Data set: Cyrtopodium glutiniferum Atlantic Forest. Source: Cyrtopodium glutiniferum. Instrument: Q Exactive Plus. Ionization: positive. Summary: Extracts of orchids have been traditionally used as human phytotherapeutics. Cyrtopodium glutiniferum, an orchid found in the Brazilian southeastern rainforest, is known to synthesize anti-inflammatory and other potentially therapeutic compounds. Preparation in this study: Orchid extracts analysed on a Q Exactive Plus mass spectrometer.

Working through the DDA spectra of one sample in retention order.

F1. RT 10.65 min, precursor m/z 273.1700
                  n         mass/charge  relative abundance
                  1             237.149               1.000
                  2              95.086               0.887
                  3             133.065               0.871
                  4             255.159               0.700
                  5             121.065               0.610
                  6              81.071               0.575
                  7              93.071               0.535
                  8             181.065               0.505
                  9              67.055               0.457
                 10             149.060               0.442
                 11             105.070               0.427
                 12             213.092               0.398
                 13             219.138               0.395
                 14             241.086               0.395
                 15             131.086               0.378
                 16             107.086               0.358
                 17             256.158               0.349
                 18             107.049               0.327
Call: Ion formula C14H25O5+; adduct and structure open.
Assigned peaks: 67.055 = C5H7+; 81.071 = C6H9+ (C8H16O5 lost); 93.071 = C7H9+ (C7H16O5 lost); 95.086 = C7H11+ (C7H14O5 lost); 105.070 = C8H9+ (C6H16O5 lost); 107.049 = C7H7O+ (C7H18O4 lost); 107.086 = C8H11+ (C6H14O5 lost); 121.065 = C8H9O+ (C6H16O4 lost); 131.086 = C10H11+ (C4H14O5 lost); 133.065 = C9H9O+ (C5H16O4 lost); 149.060 = C9H9O2+ (C5H16O3 lost); 237.149 = C14H21O3+ (2 H2O lost)

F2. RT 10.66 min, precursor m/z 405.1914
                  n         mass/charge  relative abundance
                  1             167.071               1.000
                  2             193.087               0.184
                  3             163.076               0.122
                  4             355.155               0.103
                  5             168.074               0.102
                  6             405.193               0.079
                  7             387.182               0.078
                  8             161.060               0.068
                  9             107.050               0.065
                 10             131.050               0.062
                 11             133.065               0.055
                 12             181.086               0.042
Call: Ion formula C22H29O7+; adduct and structure open.
Assigned peaks: 107.050 = C7H7O+; 131.050 = C9H7O+; 133.065 = C9H9O+; 161.060 = C10H9O2+; 163.076 = C10H11O2+; 167.071 = C9H11O3+; 181.086 = C10H13O3+; 193.087 = C11H13O3+; 355.155 = C21H23O5+ (CH6O2 lost); 387.182 = C22H27O6+ (H2O lost); 405.193 = precursor

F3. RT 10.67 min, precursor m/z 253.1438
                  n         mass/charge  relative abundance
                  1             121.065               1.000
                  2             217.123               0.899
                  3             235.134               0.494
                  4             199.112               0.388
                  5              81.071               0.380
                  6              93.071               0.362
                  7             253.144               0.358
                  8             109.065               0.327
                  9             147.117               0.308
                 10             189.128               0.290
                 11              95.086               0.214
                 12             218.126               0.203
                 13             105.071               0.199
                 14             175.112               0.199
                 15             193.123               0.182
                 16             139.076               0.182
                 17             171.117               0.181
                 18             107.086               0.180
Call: Ion formula C14H21O4+; adduct and structure open.
Assigned peaks: 81.071 = C6H9+ (C8H12O4 lost); 93.071 = C7H9+ (C7H12O4 lost); 95.086 = C7H11+ (C7H10O4 lost); 105.071 = C8H9+ (C6H12O4 lost); 107.086 = C8H11+ (C6H10O4 lost); 109.065 = C7H9O+ (C7H12O3 lost); 121.065 = C8H9O+ (C6H12O3 lost); 139.076 = C8H11O2+ (C6H10O2 lost); 147.117 = C11H15+ (C3H6O4 lost); 171.117 = C13H15+ (CH6O4 lost); 175.112 = C12H15O+ (C2H6O3 lost); 189.128 = C13H17O+ (CH2O2 + H2O lost); 193.123 = C12H17O2+ (C2H4O2 lost); 199.112 = C14H15O+ (3 H2O lost); 217.123 = C14H17O2+ (2 H2O lost); 235.134 = C14H19O3+ (H2O lost); 253.144 = precursor

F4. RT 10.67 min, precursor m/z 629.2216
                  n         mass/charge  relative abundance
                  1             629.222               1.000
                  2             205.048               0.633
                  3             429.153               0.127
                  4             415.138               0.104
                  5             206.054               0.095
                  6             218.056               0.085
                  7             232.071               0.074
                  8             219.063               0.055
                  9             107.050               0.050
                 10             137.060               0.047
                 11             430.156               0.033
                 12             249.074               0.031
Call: Ion C30H38NaO13+, likely [M+Na]+ of C30H38O13; structure open.
Candidates for C30H38O13 [M+Na]+, with the chance of each: COc1cc(C(O)C(CO)Oc2c(OC)cc(C(O)C(CO)Oc3c(OC)cc(CO)cc3OC)cc2OC)ccc1O (in silico) 0.19; not listed 0.81
Assigned peaks: 107.050 = C7H7O+; 137.060 = C8H9O2+; 205.048 = C9H10NaO4+; 218.056 = C10H11NaO4+•; 232.071 = C11H13NaO4+•; 249.074 = C11H14NaO5+; 415.138 = C20H24NaO8+; 629.222 = precursor

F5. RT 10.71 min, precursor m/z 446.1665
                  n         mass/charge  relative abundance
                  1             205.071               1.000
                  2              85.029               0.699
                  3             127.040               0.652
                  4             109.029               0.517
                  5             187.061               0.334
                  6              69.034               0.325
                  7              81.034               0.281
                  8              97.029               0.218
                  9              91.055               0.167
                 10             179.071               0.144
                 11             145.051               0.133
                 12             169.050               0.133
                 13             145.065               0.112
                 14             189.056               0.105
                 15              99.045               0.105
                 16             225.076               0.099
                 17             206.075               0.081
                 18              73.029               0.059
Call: Ion C19H28NO11+, likely [M+NH4]+ of C19H24O11; structure open.
Assigned peaks: 69.034 = C4H5O+; 73.029 = C3H5O2+; 81.034 = C5H5O+; 85.029 = C4H5O2+; 91.055 = C7H7+; 97.029 = C5H5O2+; 99.045 = C5H7O2+; 109.029 = C6H5O2+; 127.040 = C6H7O3+; 145.051 = C6H9O4+; 145.065 = C10H9O+; 169.050 = C8H9O4+; 179.071 = C10H11O3+; 187.061 = C8H11O5+; 189.056 = C11H9O3+; 205.071 = C8H13O6+; 225.076 = C11H13O5+

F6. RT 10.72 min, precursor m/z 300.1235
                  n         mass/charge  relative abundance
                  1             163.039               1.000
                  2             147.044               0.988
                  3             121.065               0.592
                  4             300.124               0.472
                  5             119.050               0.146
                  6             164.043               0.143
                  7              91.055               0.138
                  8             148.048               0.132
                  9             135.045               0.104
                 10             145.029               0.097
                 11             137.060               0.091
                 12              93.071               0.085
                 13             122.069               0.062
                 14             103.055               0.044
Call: C17H17NO4, [M+H]+: n-trans-caffeoyltyramine or an isomer (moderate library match). O=C(C=Cc1ccc(O)c(O)c1)NCCc1ccc(O)cc1.
Assigned peaks: 91.055 = C7H7+; 93.071 = C7H9+; 103.055 = C8H7+ (C9H11NO4 lost); 121.065 = C8H9O+ (C9H9NO3 lost); 135.045 = C8H7O2+ (C9H11NO2 lost); 145.029 = C9H5O2+ (C8H13NO2 lost); 163.039 = C9H7O3+ (C8H11NO lost); 300.124 = precursor

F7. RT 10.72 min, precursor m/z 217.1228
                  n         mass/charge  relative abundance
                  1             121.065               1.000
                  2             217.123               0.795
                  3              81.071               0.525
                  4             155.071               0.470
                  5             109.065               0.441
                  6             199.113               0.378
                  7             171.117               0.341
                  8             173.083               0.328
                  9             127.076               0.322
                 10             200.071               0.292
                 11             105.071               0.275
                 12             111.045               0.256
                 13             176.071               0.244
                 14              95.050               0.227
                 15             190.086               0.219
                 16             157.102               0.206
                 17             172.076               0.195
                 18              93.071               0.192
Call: Ion formula C14H17O2+; adduct and structure open.
Assigned peaks: 81.071 = C6H9+ (C8H8O2 lost); 93.071 = C7H9+ (C7H8O2 lost); 95.050 = C6H7O+ (C8H10O lost); 105.071 = C8H9+ (C6H8O2 lost); 109.065 = C7H9O+ (C7H8O lost); 111.045 = C6H7O2+ (C8H10 lost); 121.065 = C8H9O+ (C6H8O lost); 127.076 = C7H11O2+ (C7H6 lost); 157.102 = C12H13+ (C2H4O2 lost); 171.117 = C13H15+ (CH2O2 lost); 199.113 = C14H15O+ (H2O lost); 217.123 = precursor

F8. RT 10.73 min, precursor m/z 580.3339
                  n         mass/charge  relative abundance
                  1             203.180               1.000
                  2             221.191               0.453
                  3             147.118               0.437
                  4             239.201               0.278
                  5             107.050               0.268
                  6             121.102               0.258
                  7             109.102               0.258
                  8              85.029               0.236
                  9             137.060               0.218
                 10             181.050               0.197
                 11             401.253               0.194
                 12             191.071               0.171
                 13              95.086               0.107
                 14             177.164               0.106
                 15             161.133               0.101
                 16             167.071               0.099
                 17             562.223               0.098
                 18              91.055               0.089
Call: Ion C27H50NO12+, likely [M+NH4]+ of C27H46O12; structure open.
Assigned peaks: 85.029 = C4H5O2+; 91.055 = C7H7+; 95.086 = C7H11+; 107.050 = C7H7O+; 109.102 = C8H13+; 121.102 = C9H13+; 137.060 = C8H9O2+; 147.118 = C11H15+; 161.133 = C12H17+; 167.071 = C9H11O3+; 177.164 = C13H21+; 181.050 = C9H9O4+; 191.071 = C11H11O3+; 203.180 = C15H23+; 221.191 = C15H25O+; 239.201 = C15H27O2+

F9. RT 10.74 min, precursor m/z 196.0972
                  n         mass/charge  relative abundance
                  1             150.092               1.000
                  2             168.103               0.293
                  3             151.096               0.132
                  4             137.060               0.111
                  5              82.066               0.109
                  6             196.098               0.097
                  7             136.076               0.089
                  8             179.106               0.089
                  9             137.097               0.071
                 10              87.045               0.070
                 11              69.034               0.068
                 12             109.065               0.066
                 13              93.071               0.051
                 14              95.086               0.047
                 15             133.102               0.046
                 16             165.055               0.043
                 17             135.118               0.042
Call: Ion formula C10H14NO3+; adduct and structure open.
Assigned peaks: 69.034 = C4H5O+ (C6H9NO2 lost); 82.066 = C5H8N+ (C5H6O3 lost); 87.045 = C4H7O2+ (C6H7NO lost); 93.071 = C7H9+ (C3H5NO3 lost); 95.086 = C7H11+ (C3H3NO3 lost); 109.065 = C7H9O+ (C3H5NO2 lost); 136.076 = C8H10NO+ (C2H4O2 lost); 137.060 = C8H9O2+ (C2H5NO lost); 137.097 = C9H13O+ (CHNO2 lost); 150.092 = C9H12NO+ (CH2O2 lost); 165.055 = C9H9O3+ (CH5N lost); 168.103 = C9H14NO2+ (CO lost); 196.098 = precursor

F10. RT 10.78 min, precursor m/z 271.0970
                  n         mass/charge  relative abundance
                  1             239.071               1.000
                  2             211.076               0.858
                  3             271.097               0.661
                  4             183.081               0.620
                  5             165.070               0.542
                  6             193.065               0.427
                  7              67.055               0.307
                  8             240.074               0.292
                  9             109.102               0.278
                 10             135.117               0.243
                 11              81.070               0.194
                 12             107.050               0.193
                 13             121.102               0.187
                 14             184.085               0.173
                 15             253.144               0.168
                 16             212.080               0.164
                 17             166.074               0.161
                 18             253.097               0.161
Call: Ion formula C16H15O4+; adduct and structure open.
Assigned peaks: 67.055 = C5H7+; 81.070 = C6H9+ (C10H6O4 lost); 107.050 = C7H7O+ (C9H8O3 lost); 165.070 = C13H9+ (C3H6O4 lost); 183.081 = C13H11O+ (C3H4O3 lost); 211.076 = C14H11O2+ (C2H4O2 lost); 239.071 = C15H11O3+ (CH4O lost); 271.097 = precursor

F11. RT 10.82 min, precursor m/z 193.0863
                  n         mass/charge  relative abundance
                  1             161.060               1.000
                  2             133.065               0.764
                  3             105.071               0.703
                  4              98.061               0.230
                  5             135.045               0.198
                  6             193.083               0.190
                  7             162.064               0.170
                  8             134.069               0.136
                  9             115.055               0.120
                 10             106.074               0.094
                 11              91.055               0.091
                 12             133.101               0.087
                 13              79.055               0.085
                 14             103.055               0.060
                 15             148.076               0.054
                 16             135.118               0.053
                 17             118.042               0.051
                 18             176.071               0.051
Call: Ion formula C11H13O3+; adduct and structure open.
Assigned peaks: 79.055 = C6H7+ (C5H6O3 lost); 91.055 = C7H7+ (C4H6O3 lost); 103.055 = C8H7+ (C3H6O3 lost); 105.071 = C8H9+ (C3H4O3 lost); 115.055 = C9H7+ (C2H6O3 lost); 133.065 = C9H9O+ (C2H4O2 lost); 135.045 = C8H7O2+ (C3H6O lost); 161.060 = C10H9O2+ (CH4O lost)

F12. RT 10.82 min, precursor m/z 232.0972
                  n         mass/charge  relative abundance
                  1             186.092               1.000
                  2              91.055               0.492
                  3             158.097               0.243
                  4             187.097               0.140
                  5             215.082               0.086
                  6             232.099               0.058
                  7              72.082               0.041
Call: Ion C13H14NO3+, likely [M+H]+ of C13H13NO3; structure open.
Assigned peaks: 91.055 = C7H7+ (C6H7NO3 lost); 158.097 = C11H12N+ (C2H2O3 lost); 186.092 = C12H12NO+ (CH2O2 lost); 232.099 = precursor

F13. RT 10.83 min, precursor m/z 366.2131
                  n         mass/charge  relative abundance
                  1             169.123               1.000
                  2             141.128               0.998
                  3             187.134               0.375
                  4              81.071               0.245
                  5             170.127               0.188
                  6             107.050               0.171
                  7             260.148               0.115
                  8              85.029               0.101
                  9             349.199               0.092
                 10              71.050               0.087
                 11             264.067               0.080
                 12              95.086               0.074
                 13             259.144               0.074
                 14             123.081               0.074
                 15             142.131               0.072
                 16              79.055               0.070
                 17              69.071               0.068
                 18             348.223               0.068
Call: Ion C16H32NO8+, likely [M+NH4]+ of C16H28O8; structure open.
Candidates for C16H28O8 [M+NH4]+, with the chance of each: CCCCCC(=O)CCCC(=O)OC1OC(CO)C(O)C(O)C1O (in silico) 0.15; not listed 0.85
Assigned peaks: 69.071 = C5H9+; 71.050 = C4H7O+; 79.055 = C6H7+; 81.071 = C6H9+; 85.029 = C4H5O2+; 95.086 = C7H11+; 107.050 = C7H7O+; 123.081 = C8H11O+; 141.128 = C9H17O+; 169.123 = C10H17O2+ (C6H15NO6 lost); 187.134 = C10H19O3+ (C6H13NO5 lost)

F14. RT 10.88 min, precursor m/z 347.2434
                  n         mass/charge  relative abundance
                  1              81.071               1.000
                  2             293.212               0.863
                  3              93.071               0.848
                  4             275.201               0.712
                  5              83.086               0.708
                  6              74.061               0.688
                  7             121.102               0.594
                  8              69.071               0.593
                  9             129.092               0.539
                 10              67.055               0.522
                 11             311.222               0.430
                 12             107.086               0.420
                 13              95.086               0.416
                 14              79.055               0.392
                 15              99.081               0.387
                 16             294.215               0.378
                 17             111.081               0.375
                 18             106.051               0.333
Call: Ion C18H35O6+, likely [M+H]+ of C18H34O6; structure open.
Assigned peaks: 67.055 = C5H7+; 69.071 = C5H9+; 79.055 = C6H7+; 81.071 = C6H9+; 83.086 = C6H11+; 93.071 = C7H9+; 95.086 = C7H11+; 99.081 = C6H11O+; 107.086 = C8H11+; 111.081 = C7H11O+; 121.102 = C9H13+; 129.092 = C7H13O2+; 275.201 = C18H27O2+ (H8O4 lost)

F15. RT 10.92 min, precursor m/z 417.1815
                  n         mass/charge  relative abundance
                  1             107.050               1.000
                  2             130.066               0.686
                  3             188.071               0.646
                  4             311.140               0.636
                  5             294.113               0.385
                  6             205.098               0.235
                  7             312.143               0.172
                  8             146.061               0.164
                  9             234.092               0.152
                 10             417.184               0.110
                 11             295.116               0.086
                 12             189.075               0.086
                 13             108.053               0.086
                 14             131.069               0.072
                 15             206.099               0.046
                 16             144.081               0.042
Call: Ion C25H25N2O4+, likely [M+H]+ of C25H24N2O4; structure open.
Assigned peaks: 107.050 = C7H7O+; 130.066 = C9H8N+; 144.081 = C10H10N+; 146.061 = C9H8NO+; 188.071 = C11H10NO2+; 205.098 = C11H13N2O2+; 234.092 = C16H12NO+ (C9H13NO3 lost); 294.113 = C18H16NO3+ (C7H9NO lost); 311.140 = C18H19N2O3+ (C7H6O lost); 417.184 = precursor

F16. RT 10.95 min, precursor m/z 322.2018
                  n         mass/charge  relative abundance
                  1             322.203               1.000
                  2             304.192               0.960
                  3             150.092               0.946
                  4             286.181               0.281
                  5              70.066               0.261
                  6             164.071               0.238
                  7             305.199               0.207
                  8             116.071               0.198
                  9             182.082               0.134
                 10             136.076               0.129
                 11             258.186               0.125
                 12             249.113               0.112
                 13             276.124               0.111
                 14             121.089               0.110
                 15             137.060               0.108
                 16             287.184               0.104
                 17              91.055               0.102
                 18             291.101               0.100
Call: Ion formula C18H28NO4+; adduct and structure open.
Assigned peaks: 70.066 = C4H8N+; 91.055 = C7H7+; 116.071 = C5H10NO2+; 121.089 = C8H11N+•; 136.076 = C8H10NO+ (C10H18O3 lost); 137.060 = C8H9O2+ (C10H19NO2 lost); 150.092 = C9H12NO+ (C9H16O3 lost); 164.071 = C9H10NO2+ (C9H18O2 lost); 182.082 = C9H12NO3+ (C9H16O lost); 249.113 = C14H17O4+ (C4H11N lost); 258.186 = C17H24NO+ (CH2O2 + H2O lost); 286.181 = C18H24NO2+ (2 H2O lost); 304.192 = C18H26NO3+ (H2O lost); 322.203 = precursor

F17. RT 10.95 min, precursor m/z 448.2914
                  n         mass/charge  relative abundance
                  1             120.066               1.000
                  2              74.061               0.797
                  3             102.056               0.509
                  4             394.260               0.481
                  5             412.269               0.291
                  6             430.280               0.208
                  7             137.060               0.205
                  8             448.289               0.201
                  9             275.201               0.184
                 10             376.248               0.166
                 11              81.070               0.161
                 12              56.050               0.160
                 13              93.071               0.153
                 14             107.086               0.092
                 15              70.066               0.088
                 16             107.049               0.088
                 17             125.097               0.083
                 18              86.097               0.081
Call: Ion C22H42NO8+, likely [M+H]+ of C22H41NO8; structure open.
Assigned peaks: 56.050 = C3H6N+; 70.066 = C4H8N+; 74.061 = C3H8NO+; 81.070 = C6H9+; 86.097 = C5H12N+; 93.071 = C7H9+; 102.056 = C4H8NO2+; 107.049 = C7H7O+; 107.086 = C8H11+; 120.066 = C4H10NO3+; 125.097 = C8H13O+; 137.060 = C8H9O2+; 394.260 = C22H36NO5+ (3 H2O lost); 448.289 = precursor

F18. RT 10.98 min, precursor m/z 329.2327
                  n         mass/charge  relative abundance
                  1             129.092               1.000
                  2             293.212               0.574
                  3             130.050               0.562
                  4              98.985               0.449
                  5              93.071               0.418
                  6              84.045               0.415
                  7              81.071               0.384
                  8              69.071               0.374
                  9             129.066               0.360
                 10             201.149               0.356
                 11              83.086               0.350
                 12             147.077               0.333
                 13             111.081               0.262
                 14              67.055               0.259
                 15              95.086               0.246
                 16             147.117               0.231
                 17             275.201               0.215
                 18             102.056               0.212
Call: Ion formula C18H33O5+; adduct and structure open. This ion alone may not settle the call.
Assigned peaks: 67.055 = C5H7+; 69.071 = C5H9+; 81.071 = C6H9+; 83.086 = C6H11+; 93.071 = C7H9+; 95.086 = C7H11+; 111.081 = C7H11O+; 129.092 = C7H13O2+; 147.117 = C11H15+ (C7H18O5 lost); 201.149 = C11H21O3+ (C7H12O2 lost); 293.212 = C18H29O3+ (2 H2O lost)

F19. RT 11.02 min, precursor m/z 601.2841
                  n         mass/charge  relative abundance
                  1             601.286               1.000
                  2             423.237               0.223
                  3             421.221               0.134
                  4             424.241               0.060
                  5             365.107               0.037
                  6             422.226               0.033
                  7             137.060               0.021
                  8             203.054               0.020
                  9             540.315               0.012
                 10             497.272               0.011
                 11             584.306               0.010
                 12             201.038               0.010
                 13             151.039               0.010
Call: Ion C27H46NaO13+, likely [M+Na]+ of C27H46O13; structure open.
Assigned peaks: 137.060 = C8H9O2+; 151.039 = C8H7O3+; 201.038 = C6H10NaO6+; 203.054 = C6H12NaO6+; 365.107 = C12H22NaO11+; 421.221 = C21H34NaO7+ (C6H12O6 lost); 423.237 = C21H36NaO7+ (C6H10O6 lost); 601.286 = precursor

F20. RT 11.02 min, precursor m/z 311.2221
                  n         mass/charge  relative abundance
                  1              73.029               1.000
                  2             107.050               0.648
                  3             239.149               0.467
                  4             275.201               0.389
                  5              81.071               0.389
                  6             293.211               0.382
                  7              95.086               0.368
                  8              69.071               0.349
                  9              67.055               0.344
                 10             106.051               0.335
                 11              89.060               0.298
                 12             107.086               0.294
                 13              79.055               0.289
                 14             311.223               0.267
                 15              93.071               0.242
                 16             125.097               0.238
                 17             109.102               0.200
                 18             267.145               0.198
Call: Ion formula C18H31O4+; adduct and structure open.
Assigned peaks: 67.055 = C5H7+; 69.071 = C5H9+; 73.029 = C3H5O2+; 79.055 = C6H7+; 81.071 = C6H9+; 93.071 = C7H9+; 95.086 = C7H11+; 107.050 = C7H7O+; 107.086 = C8H11+; 109.102 = C8H13+; 125.097 = C8H13O+ (C10H18O3 lost); 275.201 = C18H27O2+ (2 H2O lost); 311.223 = precursor

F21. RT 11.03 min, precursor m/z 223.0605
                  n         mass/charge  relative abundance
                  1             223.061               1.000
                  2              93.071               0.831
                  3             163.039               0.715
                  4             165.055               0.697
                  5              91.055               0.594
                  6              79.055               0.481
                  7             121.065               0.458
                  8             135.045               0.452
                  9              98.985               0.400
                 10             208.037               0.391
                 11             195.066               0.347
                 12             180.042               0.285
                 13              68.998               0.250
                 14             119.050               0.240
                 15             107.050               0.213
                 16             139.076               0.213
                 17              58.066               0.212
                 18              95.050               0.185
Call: Ion formula C11H11O5+; adduct and structure open.
Assigned peaks: 68.998 = C3HO2+ (C8H10O3 lost); 79.055 = C6H7+ (C5H4O5 lost); 91.055 = C7H7+ (C4H4O5 lost); 93.071 = C7H9+ (C4H2O5 lost); 95.050 = C6H7O+ (C5H4O4 lost); 107.050 = C7H7O+ (C4H4O4 lost); 119.050 = C8H7O+ (C3H4O4 lost); 121.065 = C8H9O+ (C3H2O4 lost); 135.045 = C8H7O2+ (C3H4O3 lost); 139.076 = C8H11O2+ (C3O3 lost); 163.039 = C9H7O3+ (C2H4O2 lost); 165.055 = C9H9O3+ (C2H2O2 lost); 180.042 = C9H8O4+•; 195.066 = C10H11O4+ (CO lost); 208.037 = C10H8O5+•; 223.061 = precursor

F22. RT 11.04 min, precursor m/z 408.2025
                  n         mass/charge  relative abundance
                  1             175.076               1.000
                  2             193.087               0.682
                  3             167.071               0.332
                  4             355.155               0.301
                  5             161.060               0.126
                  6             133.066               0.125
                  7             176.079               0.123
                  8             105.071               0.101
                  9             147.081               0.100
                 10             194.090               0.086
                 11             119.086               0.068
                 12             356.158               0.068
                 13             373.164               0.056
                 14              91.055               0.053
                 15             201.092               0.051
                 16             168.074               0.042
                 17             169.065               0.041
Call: Ion C21H30NO7+, likely [M+NH4]+ of C21H26O7; structure open.
Assigned peaks: 91.055 = C7H7+; 105.071 = C8H9+; 119.086 = C9H11+; 133.066 = C9H9O+; 147.081 = C10H11O+; 161.060 = C10H9O2+; 167.071 = C9H11O3+; 169.065 = C12H9O+; 175.076 = C11H11O2+; 193.087 = C11H13O3+; 201.092 = C13H13O2+; 355.155 = C21H23O5+ (2 H2O + NH3 lost)

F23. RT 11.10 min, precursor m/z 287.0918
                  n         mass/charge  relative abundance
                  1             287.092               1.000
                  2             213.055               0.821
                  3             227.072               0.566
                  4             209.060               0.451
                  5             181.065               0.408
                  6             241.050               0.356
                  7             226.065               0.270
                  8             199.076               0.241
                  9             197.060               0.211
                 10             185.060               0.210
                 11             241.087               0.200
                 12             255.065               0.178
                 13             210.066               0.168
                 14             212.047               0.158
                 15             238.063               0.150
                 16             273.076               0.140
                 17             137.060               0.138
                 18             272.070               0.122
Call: Ion formula C16H15O5+; adduct and structure open.
Assigned peaks: 137.060 = C8H9O2+ (C8H6O3 lost); 181.065 = C13H9O+ (C3H6O4 lost); 185.060 = C12H9O2+ (C4H6O3 lost); 197.060 = C13H9O2+ (C3H6O3 lost); 199.076 = C13H11O2+ (C3H4O3 lost); 209.060 = C14H9O2+ (C2H6O3 lost); 213.055 = C13H9O3+ (C3H6O2 lost); 226.065 = C14H10O3+•; 227.072 = C14H11O3+ (C2H4O2 lost); 241.050 = C14H9O4+ (C2H6O lost); 241.087 = C15H13O3+ (CH2O2 lost); 272.070 = C15H12O5+•; 287.092 = precursor

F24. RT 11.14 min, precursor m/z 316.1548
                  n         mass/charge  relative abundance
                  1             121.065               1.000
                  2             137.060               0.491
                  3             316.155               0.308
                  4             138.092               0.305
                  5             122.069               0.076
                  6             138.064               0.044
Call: Ion formula C18H22NO4+; adduct and structure open.
Assigned peaks: 121.065 = C8H9O+ (C10H13NO3 lost); 137.060 = C8H9O2+ (C10H13NO2 lost); 138.092 = C8H12NO+ (C10H10O3 lost); 316.155 = precursor

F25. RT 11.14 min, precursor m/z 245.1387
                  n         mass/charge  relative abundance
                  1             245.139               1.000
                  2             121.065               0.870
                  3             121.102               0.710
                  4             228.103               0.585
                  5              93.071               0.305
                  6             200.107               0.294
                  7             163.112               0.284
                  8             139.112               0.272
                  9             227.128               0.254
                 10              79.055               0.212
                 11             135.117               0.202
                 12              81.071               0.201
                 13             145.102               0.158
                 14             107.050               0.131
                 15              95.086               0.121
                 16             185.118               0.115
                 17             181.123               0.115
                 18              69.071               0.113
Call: Ion formula C12H21O5+; adduct and structure open.
Assigned peaks: 69.071 = C5H9+ (C7H12O5 lost); 79.055 = C6H7+ (C6H14O5 lost); 81.071 = C6H9+ (C6H12O5 lost); 93.071 = C7H9+ (C5H12O5 lost); 95.086 = C7H11+ (C5H10O5 lost); 107.050 = C7H7O+ (C5H14O4 lost); 121.065 = C8H9O+ (C4H12O4 lost); 121.102 = C9H13+ (C3H8O5 lost); 135.117 = C10H15+ (C2H6O5 lost); 139.112 = C9H15O+ (C3H6O4 lost); 145.102 = C11H13+ (CH8O5 lost); 163.112 = C11H15O+ (CH6O4 lost); 181.123 = C11H17O2+ (CH2O2 + H2O lost); 185.118 = C10H17O3+ (C2H4O2 lost); 227.128 = C12H19O4+ (H2O lost); 245.139 = precursor

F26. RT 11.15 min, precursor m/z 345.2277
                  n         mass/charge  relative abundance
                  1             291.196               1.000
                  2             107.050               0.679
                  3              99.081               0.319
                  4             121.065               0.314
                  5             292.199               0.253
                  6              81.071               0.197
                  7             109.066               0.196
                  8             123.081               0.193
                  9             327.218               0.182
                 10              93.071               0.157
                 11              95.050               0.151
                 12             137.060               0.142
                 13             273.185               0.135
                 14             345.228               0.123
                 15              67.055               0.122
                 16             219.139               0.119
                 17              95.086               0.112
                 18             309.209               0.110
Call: Ion C18H33O6+, likely [M+H]+ of C18H32O6; structure open.
Assigned peaks: 67.055 = C5H7+; 81.071 = C6H9+; 93.071 = C7H9+; 95.050 = C6H7O+; 95.086 = C7H11+; 99.081 = C6H11O+; 107.050 = C7H7O+; 109.066 = C7H9O+; 121.065 = C8H9O+; 123.081 = C8H11O+; 137.060 = C8H9O2+; 291.196 = C18H27O3+ (3 H2O lost); 327.218 = C18H31O5+ (H2O lost); 345.228 = precursor

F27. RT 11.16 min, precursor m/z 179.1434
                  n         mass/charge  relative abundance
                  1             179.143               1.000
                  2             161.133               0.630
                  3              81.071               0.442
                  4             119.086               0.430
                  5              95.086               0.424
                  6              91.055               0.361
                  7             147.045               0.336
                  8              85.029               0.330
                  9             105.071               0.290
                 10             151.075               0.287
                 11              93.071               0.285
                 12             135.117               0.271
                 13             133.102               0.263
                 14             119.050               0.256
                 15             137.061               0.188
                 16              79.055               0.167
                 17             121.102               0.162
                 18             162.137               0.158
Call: Level 4: C12H19O+.
Assigned peaks: 79.055 = C6H7+ (C6H12O lost); 81.071 = C6H9+ (C6H10O lost); 91.055 = C7H7+ (C5H12O lost); 93.071 = C7H9+ (C5H10O lost); 95.086 = C7H11+ (C5H8O lost); 105.071 = C8H9+ (C4H10O lost); 119.086 = C9H11+ (C3H8O lost); 121.102 = C9H13+ (C3H6O lost); 133.102 = C10H13+ (C2H6O lost); 135.117 = C10H15+ (C2H4O lost); 161.133 = C12H17+ (H2O lost); 179.143 = precursor

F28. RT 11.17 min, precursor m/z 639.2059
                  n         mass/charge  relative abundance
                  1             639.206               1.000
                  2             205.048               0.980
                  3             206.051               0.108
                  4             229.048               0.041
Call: Ion C31H36NaO13+, likely [M+Na]+ of C31H36O13; structure open.
Assigned peaks: 205.048 = C9H10NaO4+; 229.048 = C11H10NaO4+; 639.206 = precursor

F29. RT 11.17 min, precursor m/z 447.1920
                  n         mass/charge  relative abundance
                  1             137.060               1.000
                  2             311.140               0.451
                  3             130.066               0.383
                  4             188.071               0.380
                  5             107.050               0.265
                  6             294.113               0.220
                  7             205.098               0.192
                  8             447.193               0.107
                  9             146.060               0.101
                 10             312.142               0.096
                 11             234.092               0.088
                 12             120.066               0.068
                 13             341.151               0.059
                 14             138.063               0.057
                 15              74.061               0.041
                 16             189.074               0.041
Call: Ion C26H27N2O5+, likely [M+H]+ of C26H26N2O5; structure open.
Assigned peaks: 74.061 = C3H8NO+; 107.050 = C7H7O+; 120.066 = C4H10NO3+; 130.066 = C9H8N+; 137.060 = C8H9O2+; 146.060 = C9H8NO+; 188.071 = C11H10NO2+; 205.098 = C11H13N2O2+; 234.092 = C16H12NO+; 294.113 = C18H16NO3+ (C8H11NO2 lost); 311.140 = C18H19N2O3+ (C8H8O2 lost); 341.151 = C19H21N2O4+ (C7H6O lost); 447.193 = precursor
